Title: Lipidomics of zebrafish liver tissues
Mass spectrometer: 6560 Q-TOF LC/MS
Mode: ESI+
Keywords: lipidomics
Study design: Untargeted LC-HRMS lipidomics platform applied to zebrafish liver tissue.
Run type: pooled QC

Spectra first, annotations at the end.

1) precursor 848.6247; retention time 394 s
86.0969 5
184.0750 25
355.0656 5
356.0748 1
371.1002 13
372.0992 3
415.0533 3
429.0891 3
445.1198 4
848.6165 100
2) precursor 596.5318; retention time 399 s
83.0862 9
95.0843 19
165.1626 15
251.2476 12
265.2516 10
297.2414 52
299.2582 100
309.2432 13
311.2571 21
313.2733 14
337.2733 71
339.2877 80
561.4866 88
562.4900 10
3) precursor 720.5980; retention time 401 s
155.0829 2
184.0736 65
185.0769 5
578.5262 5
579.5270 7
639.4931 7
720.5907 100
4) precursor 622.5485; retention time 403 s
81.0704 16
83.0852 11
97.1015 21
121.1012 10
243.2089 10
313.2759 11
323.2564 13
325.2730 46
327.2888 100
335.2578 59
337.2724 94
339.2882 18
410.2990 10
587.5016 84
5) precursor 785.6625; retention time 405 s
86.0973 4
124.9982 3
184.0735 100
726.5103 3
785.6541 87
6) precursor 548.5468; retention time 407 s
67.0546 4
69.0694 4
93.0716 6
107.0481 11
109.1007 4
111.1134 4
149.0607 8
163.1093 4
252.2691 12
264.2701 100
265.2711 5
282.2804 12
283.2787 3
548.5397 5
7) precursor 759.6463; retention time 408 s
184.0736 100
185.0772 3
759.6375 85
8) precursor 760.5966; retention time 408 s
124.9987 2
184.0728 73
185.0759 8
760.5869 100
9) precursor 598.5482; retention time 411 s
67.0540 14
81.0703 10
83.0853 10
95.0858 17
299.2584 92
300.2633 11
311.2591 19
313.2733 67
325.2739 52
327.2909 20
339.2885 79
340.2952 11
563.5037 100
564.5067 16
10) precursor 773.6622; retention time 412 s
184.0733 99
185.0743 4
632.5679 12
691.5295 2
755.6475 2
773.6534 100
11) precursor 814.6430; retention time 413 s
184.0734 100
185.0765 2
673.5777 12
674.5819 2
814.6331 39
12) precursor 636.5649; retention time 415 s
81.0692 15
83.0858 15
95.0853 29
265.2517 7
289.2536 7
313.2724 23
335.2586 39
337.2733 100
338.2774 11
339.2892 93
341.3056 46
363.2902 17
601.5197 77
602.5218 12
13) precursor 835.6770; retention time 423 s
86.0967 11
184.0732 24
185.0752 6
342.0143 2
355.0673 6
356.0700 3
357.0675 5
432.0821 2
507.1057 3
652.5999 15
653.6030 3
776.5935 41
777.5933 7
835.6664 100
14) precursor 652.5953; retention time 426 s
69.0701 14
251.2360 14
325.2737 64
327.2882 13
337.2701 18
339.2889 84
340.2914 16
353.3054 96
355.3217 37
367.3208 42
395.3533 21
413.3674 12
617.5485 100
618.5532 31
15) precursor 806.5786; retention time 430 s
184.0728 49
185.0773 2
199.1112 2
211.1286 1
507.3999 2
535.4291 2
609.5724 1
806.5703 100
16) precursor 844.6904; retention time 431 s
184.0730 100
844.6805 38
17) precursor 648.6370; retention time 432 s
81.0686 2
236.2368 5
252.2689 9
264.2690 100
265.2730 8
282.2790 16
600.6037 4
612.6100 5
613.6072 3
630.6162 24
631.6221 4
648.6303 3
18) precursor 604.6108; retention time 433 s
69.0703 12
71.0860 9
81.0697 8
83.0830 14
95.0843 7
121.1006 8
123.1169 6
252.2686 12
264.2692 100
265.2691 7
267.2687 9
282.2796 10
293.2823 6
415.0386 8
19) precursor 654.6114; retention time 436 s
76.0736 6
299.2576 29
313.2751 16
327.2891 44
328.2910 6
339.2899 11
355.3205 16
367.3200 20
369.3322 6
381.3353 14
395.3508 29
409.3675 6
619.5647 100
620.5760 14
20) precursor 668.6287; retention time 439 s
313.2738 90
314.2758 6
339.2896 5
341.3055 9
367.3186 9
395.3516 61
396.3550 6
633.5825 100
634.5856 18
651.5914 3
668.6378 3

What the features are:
1 (848.6247): Best ion formula, uncertain: C49H87NO8P+.
Peak assignments: 86.0969 = C5H12N+; 184.0750 = C12H10NO+; 848.6165 = C49H87NO8P+ (precursor)
2 (596.5318): [M+NH4]+ of DG 33:2, C36H66O5 (rule-based lipid annotation). Only the total of carbons and double bonds is known.
Peak assignments: 83.0862 = C6H11+; 95.0843 = C7H11+; 165.1626 = C12H21+; 265.2516 = C18H33O+; 297.2414 = C18H33O3+; 299.2582 = C18H35O3+; 309.2432 = C19H33O3+; 311.2571 = C19H35O3+; 313.2733 = C19H37O3+; 337.2733 = C21H37O3+; 339.2877 = C21H39O3+; 561.4866 = C36H65O4+
3 (720.5980): Lipid: PC O-32:0 (C40H82NO7P, [M+H]+).
Peak assignments: 184.0736 = C5H15NO4P+; 578.5262 = C33H73NO4P+; 720.5907 = C40H83NO7P+ (precursor)
4 (622.5485): [M+NH4]+ of DG 35:3, C38H68O5 (rule-based lipid annotation).
Peak assignments: 81.0704 = C6H9+; 83.0852 = C6H11+; 97.1015 = C7H13+; 121.1012 = C9H13+; 243.2089 = C18H27+; 313.2759 = C22H35N+•; 323.2564 = C20H35O3+; 325.2730 = C20H37O3+; 327.2888 = C20H39O3+; 335.2578 = C21H35O3+; 337.2724 = C21H37O3+; 339.2882 = C21H39O3+; 587.5016 = C38H67O4+
5 (785.6625): sphingomyelin; SM 40:2;O2; C45H89N2O6P; [M+H]+.
Peak assignments: 184.0735 = C5H15NO4P+; 785.6541 = C45H90N2O6P+ (precursor)
6 (548.5468): ceramide; Cer 18:1;O2/18:0; C36H71NO3; [M+H-H2O]+.
Peak assignments: 69.0694 = C5H9+; 107.0481 = C7H7O+; 109.1007 = C8H13+; 252.2691 = C17H34N+; 282.2804 = C18H36NO+; 548.5397 = C36H70NO2+ (precursor)
7 (759.6463): SM 38:1;O2, C43H87N2O6P, [M+H]+; sphingomyelin by its class-specific fragments.
Peak assignments: 184.0736 = C5H15NO4P+; 759.6375 = C43H88N2O6P+ (precursor)
8 (760.5966): C42H83NO8P+; most likely C42H82NO8P as [M+H]+. No structure assigned. Likely class: Glycerophospholipids.
Peak assignments: 184.0728 = C5H15NO4P+; 760.5869 = C42H83NO8P+ (precursor)
9 (598.5482): Lipid: DG 33:1 (C36H68O5, [M+NH4]+).
Peak assignments: 67.0540 = C5H7+; 81.0703 = C6H9+; 83.0853 = C6H11+; 95.0858 = C7H11+; 299.2584 = C18H35O3+; 311.2591 = C19H35O3+; 313.2733 = C19H37O3+; 325.2739 = C20H37O3+; 327.2909 = C20H39O3+; 339.2885 = C21H39O3+; 563.5037 = C36H67O4+
10 (773.6622): [M+H]+ of SM 39:1;O2, C44H89N2O6P (rule-based lipid annotation).
Peak assignments: 184.0733 = C5H15NO4P+; 773.6534 = C44H90N2O6P+ (precursor)
11 (814.6430): phosphatidylcholine; PC 38:2; C46H88NO8P; [M+H]+.
Peak assignments: 184.0734 = C5H15NO4P+; 673.5777 = C43H77O5+; 814.6331 = C46H89NO8P+ (precursor)
12 (636.5649): DG 36:3, C39H70O5, [M+NH4]+; diacylglycerol by its class-specific fragments.
Peak assignments: 81.0692 = C6H9+; 83.0858 = C6H11+; 95.0853 = C7H11+; 265.2517 = C18H33O+; 289.2536 = C20H33O+; 313.2724 = C19H37O3+; 335.2586 = C21H35O3+; 337.2733 = C21H37O3+; 339.2892 = C21H39O3+; 341.3056 = C21H41O3+; 363.2902 = C23H39O3+; 601.5197 = C39H69O4+
13 (835.6770): Lipid SM 42:2;O2 (C47H93N2O6P, [M+Na]+); chains and positions are not fixed.
Peak assignments: 86.0967 = C5H12N+; 776.5935 = C44H84NNaO6P+; 835.6664 = C47H93N2NaO6P+ (precursor)
14 (652.5953): DG 37:2, C40H74O5, [M+NH4]+; diacylglycerol by its class-specific fragments. Co-elutes with 13, which gives this ion as a fragment: possibly formed in the source.
Peak assignments: 69.0701 = C5H9+; 251.2360 = C17H31O+; 325.2737 = C20H37O3+; 327.2882 = C20H39O3+; 339.2889 = C21H39O3+; 353.3054 = C22H41O3+; 355.3217 = C22H43O3+; 367.3208 = C23H43O3+; 395.3533 = C25H47O3+; 617.5485 = C40H73O4+
15 (806.5786): phosphatidylcholine; PC 38:6; C46H80NO8P; [M+H]+.
Peak assignments: 184.0728 = C5H15NO4P+; 199.1112 = C14H15O+; 806.5703 = C46H81NO8P+ (precursor)
16 (844.6904): PC 40:1, C48H94NO8P, [M+H]+; phosphatidylcholine by its class-specific fragments.
Peak assignments: 184.0730 = C5H15NO4P+; 844.6805 = C48H95NO8P+ (precursor)
17 (648.6370): Level 3: Cer 18:1;O2/24:1 | C42H81NO3 | [M+H]+.
Peak assignments: 236.2368 = C16H30N+; 252.2689 = C17H34N+; 264.2690 = C18H34N+; 282.2790 = C18H36NO+; 612.6100 = C42H78NO+; 630.6162 = C42H80NO2+; 648.6303 = C42H82NO3+ (precursor)
18 (604.6108): [M+H-H2O]+ of Cer 18:1;O2/22:0, C40H79NO3 (rule-based lipid annotation).
Peak assignments: 69.0703 = C5H9+; 71.0860 = C5H11+; 81.0697 = C6H9+; 121.1006 = C9H13+; 123.1169 = C9H15+; 252.2686 = C17H34N+; 264.2692 = C18H34N+; 267.2687 = C18H35O+; 282.2796 = C18H36NO+; 293.2823 = C20H37O+
19 (654.6114): diacylglycerol; DG 37:1; C40H76O5; [M+NH4]+.
Peak assignments: 299.2576 = C18H35O3+; 313.2751 = C19H37O3+; 327.2891 = C20H39O3+; 339.2899 = C21H39O3+; 355.3205 = C22H43O3+; 367.3200 = C23H43O3+; 381.3353 = C24H45O3+; 395.3508 = C25H47O3+; 409.3675 = C26H49O3+; 619.5647 = C40H75O4+
20 (668.6287): Best ion formula, uncertain: C41H82NO5+.
Peak assignments: 313.2738 = C19H37O3+; 339.2896 = C21H39O3+; 341.3055 = C21H41O3+; 367.3186 = C23H43O3+; 395.3516 = C25H47O3+; 633.5825 = C41H77O4+
